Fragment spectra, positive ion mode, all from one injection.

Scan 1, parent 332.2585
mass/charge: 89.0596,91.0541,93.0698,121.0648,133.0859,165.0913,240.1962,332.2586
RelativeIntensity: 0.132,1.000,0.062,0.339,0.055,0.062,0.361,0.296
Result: Ion C21H34NO2+, likely [M]+ of C21H34NO2; structure open. It comes off at 6.2 min.
Assigned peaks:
- 91.0541 C7H7+
- 93.0698 C7H9+
- 121.0648 C8H9O+
- 165.0913 C10H13O2+ (C11H21N lost)
- 240.1962 C14H26NO2+ (C7H8 lost)
- 332.2586 C21H34NO2+ precursor

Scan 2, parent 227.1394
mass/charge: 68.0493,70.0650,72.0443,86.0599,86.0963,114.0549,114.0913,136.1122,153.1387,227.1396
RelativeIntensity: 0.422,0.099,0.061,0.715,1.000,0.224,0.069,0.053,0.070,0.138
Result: Level 3: C11H18N2O3 | [M+H]+ | cyclo(L-Leu-L-4-Hyp) or isomer | CC(C)CC1NC(=O)C2CC(O)CN2C1=O. (Carboxylic acids and derivatives). It comes off at 5.9 min.
Assigned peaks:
- 68.0493 C4H6N+ (C7H13NO3 lost)
- 70.0650 C4H8N+ (C7H11NO3 lost)
- 72.0443 C3H6NO+ (C8H13NO2 lost)
- 86.0599 C4H8NO+ (C7H11NO2 lost)
- 86.0963 C5H12N+ (C6H7NO3 lost)
- 114.0549 C5H8NO2+ (C6H11NO lost)
- 114.0913 C6H12NO+ (C5H7NO2 lost)
- 136.1122 C9H14N+ (C2H5NO3 lost)
- 153.1387 C9H17N2+ (C2H2O3 lost)
- 227.1396 C11H19N2O3+ precursor

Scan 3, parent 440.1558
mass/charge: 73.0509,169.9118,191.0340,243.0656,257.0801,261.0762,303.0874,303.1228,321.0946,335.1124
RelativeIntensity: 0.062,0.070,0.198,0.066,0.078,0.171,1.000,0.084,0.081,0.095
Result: No annotation. It comes off at 6.0 min.

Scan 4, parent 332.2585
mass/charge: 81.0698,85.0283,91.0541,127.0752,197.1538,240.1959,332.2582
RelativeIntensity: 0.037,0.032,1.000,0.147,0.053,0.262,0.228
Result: Ion formula C21H34NO2+; adduct and structure open. Class: Benzene and substituted derivatives. It comes off at 6.0 min.
Assigned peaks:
- 91.0541 C7H7+
- 127.0752 C7H11O2+
- 197.1538 C12H21O2+ (C9H13N lost)
- 240.1959 C14H26NO2+ (C7H8 lost)
- 332.2582 C21H34NO2+ precursor

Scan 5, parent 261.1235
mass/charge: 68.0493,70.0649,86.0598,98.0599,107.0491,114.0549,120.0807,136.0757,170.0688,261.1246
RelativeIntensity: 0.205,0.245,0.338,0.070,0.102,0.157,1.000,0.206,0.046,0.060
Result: Ion C14H17N2O3+, likely [M+H]+ of C14H16N2O3; structure open. Class: Carboxylic acids and derivatives. It comes off at 6.0 min.
Assigned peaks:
- 68.0493 C4H6N+ (C10H11NO3 lost)
- 70.0649 C4H8N+ (C10H9NO3 lost)
- 86.0598 C4H8NO+ (C10H9NO2 lost)
- 98.0599 C5H8NO+ (C9H9NO2 lost)
- 107.0491 C7H7O+ (C7H10N2O2 lost)
- 114.0549 C5H8NO2+ (C9H9NO lost)
- 120.0807 C8H10N+ (C6H7NO3 lost)
- 136.0757 C8H10NO+ (C6H7NO2 lost)
- 261.1246 C14H17N2O3+ precursor
Candidates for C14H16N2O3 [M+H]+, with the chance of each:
- cyclo(Phe-4-Hyp), O=C1C(Cc2ccccc2)N=C(O)C2CC(O)CN12 0.30
- cyclo(tyrosyl-prolyl), O=C1NC(Cc2ccc(O)cc2)C(=O)N2CCCC12 0.27
- cyclo(-L-Phe-D-6-Hyp), O=C1C(Cc2ccccc2)N=C(O)C2(O)CCCN12 0.09
- O=C1NC(Cc2ccccc2)C(=O)N2CCC(O)C12 0.03
- not listed 0.31

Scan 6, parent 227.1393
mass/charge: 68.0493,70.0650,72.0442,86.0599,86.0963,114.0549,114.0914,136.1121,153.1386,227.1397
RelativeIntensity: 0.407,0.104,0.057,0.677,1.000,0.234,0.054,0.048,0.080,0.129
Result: [M+H]+ of C11H18N2O3. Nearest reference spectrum cyclo(L-Leu-L-4-Hyp), CC(C)CC1NC(=O)C2CC(O)CN2C1=O; the fit is partial, so an isomer is as likely. Belongs to Organic acids and derivatives > Carboxylic acids and derivatives. It comes off at 6.2 min.
Assigned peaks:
- 68.0493 C4H6N+ (C7H13NO3 lost)
- 70.0650 C4H8N+ (C7H11NO3 lost)
- 72.0442 C3H6NO+ (C8H13NO2 lost)
- 86.0599 C4H8NO+ (C7H11NO2 lost)
- 86.0963 C5H12N+ (C6H7NO3 lost)
- 114.0549 C5H8NO2+ (C6H11NO lost)
- 114.0914 C6H12NO+ (C5H7NO2 lost)
- 136.1121 C9H14N+ (C2H5NO3 lost)
- 153.1386 C9H17N2+ (C2H2O3 lost)
- 227.1397 C11H19N2O3+ precursor

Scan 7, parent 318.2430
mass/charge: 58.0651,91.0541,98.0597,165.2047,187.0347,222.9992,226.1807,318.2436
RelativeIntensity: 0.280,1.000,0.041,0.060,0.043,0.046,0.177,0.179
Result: Ion formula C20H32NO2+; adduct and structure open. It comes off at 6.1 min.
Assigned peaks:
- 58.0651 C3H8N+
- 91.0541 C7H7+
- 98.0597 C5H8NO+
- 226.1807 C13H24NO2+ (C7H8 lost)
- 318.2436 C20H32NO2+ precursor

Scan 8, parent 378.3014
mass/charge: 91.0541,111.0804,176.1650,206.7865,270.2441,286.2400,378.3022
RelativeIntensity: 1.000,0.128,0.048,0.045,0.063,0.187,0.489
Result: Ion formula C23H40NO3+; adduct and structure open. It comes off at 6.0 min.
Assigned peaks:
- 91.0541 C7H7+
- 111.0804 C7H11O+
- 176.1650 C9H22NO2+
- 378.3022 C23H40NO3+ precursor

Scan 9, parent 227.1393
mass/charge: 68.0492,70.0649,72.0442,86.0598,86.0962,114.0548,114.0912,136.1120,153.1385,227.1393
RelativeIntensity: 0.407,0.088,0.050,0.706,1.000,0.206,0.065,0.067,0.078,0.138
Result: Tentative: cyclo(L-Leu-L-4-Hyp) (C11H18N2O3, [M+H]+), CC(C)CC1NC(=O)C2CC(O)CN2C1=O, or a close isomer. Compound class: Organic acids and derivatives / Carboxylic acids and derivatives. It comes off at 6.0 min.
Assigned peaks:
- 68.0492 C4H6N+ (C7H13NO3 lost)
- 70.0649 C4H8N+ (C7H11NO3 lost)
- 72.0442 C3H6NO+ (C8H13NO2 lost)
- 86.0598 C4H8NO+ (C7H11NO2 lost)
- 86.0962 C5H12N+ (C6H7NO3 lost)
- 114.0548 C5H8NO2+ (C6H11NO lost)
- 114.0912 C6H12NO+ (C5H7NO2 lost)
- 136.1120 C9H14N+ (C2H5NO3 lost)
- 153.1385 C9H17N2+ (C2H2O3 lost)
- 227.1393 C11H19N2O3+ precursor

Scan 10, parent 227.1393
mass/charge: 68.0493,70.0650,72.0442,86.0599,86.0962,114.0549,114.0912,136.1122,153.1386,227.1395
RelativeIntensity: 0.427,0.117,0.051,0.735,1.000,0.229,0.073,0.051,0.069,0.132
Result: [M+H]+ of C11H18N2O3. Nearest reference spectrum cyclo(L-Leu-L-4-Hyp), C1(=O)C(CC(C)C)NC(=O)C2CC(O)CN12; the fit is partial, so an isomer is as likely. Compound class: Organic acids and derivatives / Carboxylic acids and derivatives. It comes off at 6.2 min.
Assigned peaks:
- 68.0493 C4H6N+ (C7H13NO3 lost)
- 70.0650 C4H8N+ (C7H11NO3 lost)
- 72.0442 C3H6NO+ (C8H13NO2 lost)
- 86.0599 C4H8NO+ (C7H11NO2 lost)
- 86.0962 C5H12N+ (C6H7NO3 lost)
- 114.0549 C5H8NO2+ (C6H11NO lost)
- 114.0912 C6H12NO+ (C5H7NO2 lost)
- 136.1122 C9H14N+ (C2H5NO3 lost)
- 153.1386 C9H17N2+ (C2H2O3 lost)
- 227.1395 C11H19N2O3+ precursor

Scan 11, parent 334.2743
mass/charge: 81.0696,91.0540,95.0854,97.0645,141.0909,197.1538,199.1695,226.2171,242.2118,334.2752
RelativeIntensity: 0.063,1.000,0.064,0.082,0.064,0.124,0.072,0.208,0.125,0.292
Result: Ion formula C21H36NO2+; adduct and structure open. It comes off at 5.9 min.
Assigned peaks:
- 81.0696 C6H9+
- 91.0540 C7H7+
- 95.0854 C7H11+
- 97.0645 C6H9O+
- 141.0909 C8H13O2+ (C13H23N lost)
- 197.1538 C12H21O2+ (C9H15N lost)
- 199.1695 C12H23O2+ (C9H13N lost)
- 226.2171 C14H28NO+ (C7H8O lost)
- 242.2118 C14H28NO2+ (C7H8 lost)
- 334.2752 C21H36NO2+ precursor

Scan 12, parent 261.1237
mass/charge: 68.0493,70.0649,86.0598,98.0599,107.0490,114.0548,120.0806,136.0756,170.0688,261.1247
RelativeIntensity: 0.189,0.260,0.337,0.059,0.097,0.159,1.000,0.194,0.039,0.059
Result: Ion C14H17N2O3+, likely [M+H]+ of C14H16N2O3; structure open. Class: Carboxylic acids and derivatives. It comes off at 6.2 min.
Assigned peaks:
- 68.0493 C4H6N+ (C10H11NO3 lost)
- 70.0649 C4H8N+ (C10H9NO3 lost)
- 86.0598 C4H8NO+ (C10H9NO2 lost)
- 98.0599 C5H8NO+ (C9H9NO2 lost)
- 107.0490 C7H7O+ (C7H10N2O2 lost)
- 114.0548 C5H8NO2+ (C9H9NO lost)
- 120.0806 C8H10N+ (C6H7NO3 lost)
- 136.0756 C8H10NO+ (C6H7NO2 lost)
- 261.1247 C14H17N2O3+ precursor
Candidates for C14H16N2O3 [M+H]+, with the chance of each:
- cyclo(Phe-4-Hyp), O=C1C(Cc2ccccc2)N=C(O)C2CC(O)CN12 0.30
- cyclo(tyrosyl-prolyl), O=C1NC(Cc2ccc(O)cc2)C(=O)N2CCCC12 0.27
- cyclo(-L-Phe-D-6-Hyp), O=C1C(Cc2ccccc2)N=C(O)C2(O)CCCN12 0.09
- O=C1NC(Cc2ccccc2)C(=O)N2CCC(O)C12 0.03
- not listed 0.31

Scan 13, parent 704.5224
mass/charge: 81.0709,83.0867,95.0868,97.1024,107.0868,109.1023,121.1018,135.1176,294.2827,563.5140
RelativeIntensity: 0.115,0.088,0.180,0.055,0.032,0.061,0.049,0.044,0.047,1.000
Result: Ion formula C38H75NO8P+; adduct and structure open. Class: Glycerophospholipids. It comes off at 6.0 min.
Assigned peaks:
- 121.1018 C9H13+
- 135.1176 C10H15+
- 563.5140 C33H72O4P+ (C5H3NO4 lost)

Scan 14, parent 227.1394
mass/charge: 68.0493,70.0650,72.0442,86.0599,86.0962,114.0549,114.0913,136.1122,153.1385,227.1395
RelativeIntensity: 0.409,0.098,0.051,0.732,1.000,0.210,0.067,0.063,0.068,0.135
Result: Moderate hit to cyclo(L-Leu-L-4-Hyp), CC(C)CC1NC(=O)C2CC(O)CN2C1=O; C11H18N2O3 as [M+H]+. The formula is firmer than the structure. (Carboxylic acids and derivatives). It comes off at 6.0 min.
Assigned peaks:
- 68.0493 C4H6N+ (C7H13NO3 lost)
- 70.0650 C4H8N+ (C7H11NO3 lost)
- 72.0442 C3H6NO+ (C8H13NO2 lost)
- 86.0599 C4H8NO+ (C7H11NO2 lost)
- 86.0962 C5H12N+ (C6H7NO3 lost)
- 114.0549 C5H8NO2+ (C6H11NO lost)
- 114.0913 C6H12NO+ (C5H7NO2 lost)
- 136.1122 C9H14N+ (C2H5NO3 lost)
- 153.1385 C9H17N2+ (C2H2O3 lost)
- 227.1395 C11H19N2O3+ precursor

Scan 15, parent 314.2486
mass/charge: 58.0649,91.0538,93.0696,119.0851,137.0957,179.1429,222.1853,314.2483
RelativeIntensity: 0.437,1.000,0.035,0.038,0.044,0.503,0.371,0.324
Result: Ion formula C21H32NO+; adduct and structure open. It comes off at 6.1 min.
Assigned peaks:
- 58.0649 C3H8N+
- 91.0538 C7H7+
- 137.0957 C9H13O+ (C12H19N lost)
- 179.1429 C12H19O+ (C9H13N lost)
- 222.1853 C14H24NO+ (C7H8 lost)
- 314.2483 C21H32NO+ precursor

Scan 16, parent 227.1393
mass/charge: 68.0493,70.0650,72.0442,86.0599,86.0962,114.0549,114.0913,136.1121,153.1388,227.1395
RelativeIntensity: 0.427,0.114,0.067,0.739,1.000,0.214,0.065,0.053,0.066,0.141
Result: Formula C11H18N2O3, ion [M+H]+. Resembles cyclo(L-Leu-L-4-Hyp) (CC(C)CC1NC(=O)C2CC(O)CN2C1=O) but not peak for peak; possibly an isomer. Compound class: Organic acids and derivatives / Carboxylic acids and derivatives. It comes off at 6.1 min.
Assigned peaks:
- 68.0493 C4H6N+ (C7H13NO3 lost)
- 70.0650 C4H8N+ (C7H11NO3 lost)
- 72.0442 C3H6NO+ (C8H13NO2 lost)
- 86.0599 C4H8NO+ (C7H11NO2 lost)
- 86.0962 C5H12N+ (C6H7NO3 lost)
- 114.0549 C5H8NO2+ (C6H11NO lost)
- 114.0913 C6H12NO+ (C5H7NO2 lost)
- 136.1121 C9H14N+ (C2H5NO3 lost)
- 153.1388 C9H17N2+ (C2H2O3 lost)
- 227.1395 C11H19N2O3+ precursor

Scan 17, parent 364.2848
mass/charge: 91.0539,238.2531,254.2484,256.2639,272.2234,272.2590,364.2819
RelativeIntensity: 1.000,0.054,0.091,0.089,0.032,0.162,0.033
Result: Ion C22H38NO3+, likely [M]+ of C22H38NO3; structure open. It comes off at 6.1 min.
Assigned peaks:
- 91.0539 C7H7+
- 238.2531 C16H32N+ (C6H6O3 lost)
- 254.2484 C16H32NO+ (C6H6O2 lost)
- 256.2639 C16H34NO+ (C6H4O2 lost)
- 272.2590 C16H34NO2+ (C6H4O lost)
- 364.2819 C22H38NO3+ precursor
Candidates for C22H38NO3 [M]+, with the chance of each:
- C[N+](C)(CCCCCCCCCCCC(O)C(=O)O)Cc1ccccc1 (in silico) 0.15
- not listed 0.85

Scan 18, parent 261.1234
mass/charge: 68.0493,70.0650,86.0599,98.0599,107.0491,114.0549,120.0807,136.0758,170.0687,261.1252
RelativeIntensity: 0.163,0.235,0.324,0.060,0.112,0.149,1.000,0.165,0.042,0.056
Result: Ion C14H17N2O3+, likely [M+H]+ of C14H16N2O3; structure open. Class: Carboxylic acids and derivatives. It comes off at 6.1 min.
Assigned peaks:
- 68.0493 C4H6N+ (C10H11NO3 lost)
- 70.0650 C4H8N+ (C10H9NO3 lost)
- 86.0599 C4H8NO+ (C10H9NO2 lost)
- 98.0599 C5H8NO+ (C9H9NO2 lost)
- 107.0491 C7H7O+ (C7H10N2O2 lost)
- 114.0549 C5H8NO2+ (C9H9NO lost)
- 120.0807 C8H10N+ (C6H7NO3 lost)
- 136.0758 C8H10NO+ (C6H7NO2 lost)
- 261.1252 C14H17N2O3+ precursor
Candidates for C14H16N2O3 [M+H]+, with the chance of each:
- cyclo(Phe-4-Hyp), O=C1C(Cc2ccccc2)N=C(O)C2CC(O)CN12 0.30
- cyclo(tyrosyl-prolyl), O=C1NC(Cc2ccc(O)cc2)C(=O)N2CCCC12 0.27
- cyclo(-L-Phe-D-6-Hyp), O=C1C(Cc2ccccc2)N=C(O)C2(O)CCCN12 0.09
- O=C1NC(Cc2ccccc2)C(=O)N2CCC(O)C12 0.03
- not listed 0.31

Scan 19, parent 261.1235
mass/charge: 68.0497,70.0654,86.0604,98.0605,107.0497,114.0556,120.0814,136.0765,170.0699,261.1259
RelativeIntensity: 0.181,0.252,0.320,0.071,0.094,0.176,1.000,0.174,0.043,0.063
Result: Ion C14H17N2O3+, likely [M+H]+ of C14H16N2O3; structure open. Class: Carboxylic acids and derivatives. It comes off at 6.2 min.
Assigned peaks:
- 68.0497 C4H6N+ (C10H11NO3 lost)
- 70.0654 C4H8N+ (C10H9NO3 lost)
- 86.0604 C4H8NO+ (C10H9NO2 lost)
- 98.0605 C5H8NO+ (C9H9NO2 lost)
- 107.0497 C7H7O+ (C7H10N2O2 lost)
- 114.0556 C5H8NO2+ (C9H9NO lost)
- 120.0814 C8H10N+ (C6H7NO3 lost)
- 136.0765 C8H10NO+ (C6H7NO2 lost)
- 261.1259 C14H17N2O3+ precursor
Candidates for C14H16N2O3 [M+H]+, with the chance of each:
- cyclo(Phe-4-Hyp), O=C1C(Cc2ccccc2)N=C(O)C2CC(O)CN12 0.30
- cyclo(tyrosyl-prolyl), O=C1NC(Cc2ccc(O)cc2)C(=O)N2CCCC12 0.27
- cyclo(-L-Phe-D-6-Hyp), O=C1C(Cc2ccccc2)N=C(O)C2(O)CCCN12 0.09
- O=C1NC(Cc2ccccc2)C(=O)N2CCC(O)C12 0.03
- not listed 0.31

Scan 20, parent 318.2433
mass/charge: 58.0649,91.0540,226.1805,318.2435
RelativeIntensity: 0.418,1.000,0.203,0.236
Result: Ion formula C20H32NO2+; adduct and structure open. It comes off at 6.2 min.
Assigned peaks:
- 58.0649 C3H8N+
- 91.0540 C7H7+
- 226.1805 C13H24NO2+ (C7H8 lost)
- 318.2435 C20H32NO2+ precursor

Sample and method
Sample origin: Escherichia coli
Instrument: Orbitrap ID-X
Method: Orbitrap ID-X LC-MS/MS
Extract: butanol
Title: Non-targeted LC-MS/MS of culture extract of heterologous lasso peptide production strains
Keywords: Lasso Peptides, Heterologous Production, Natural Products
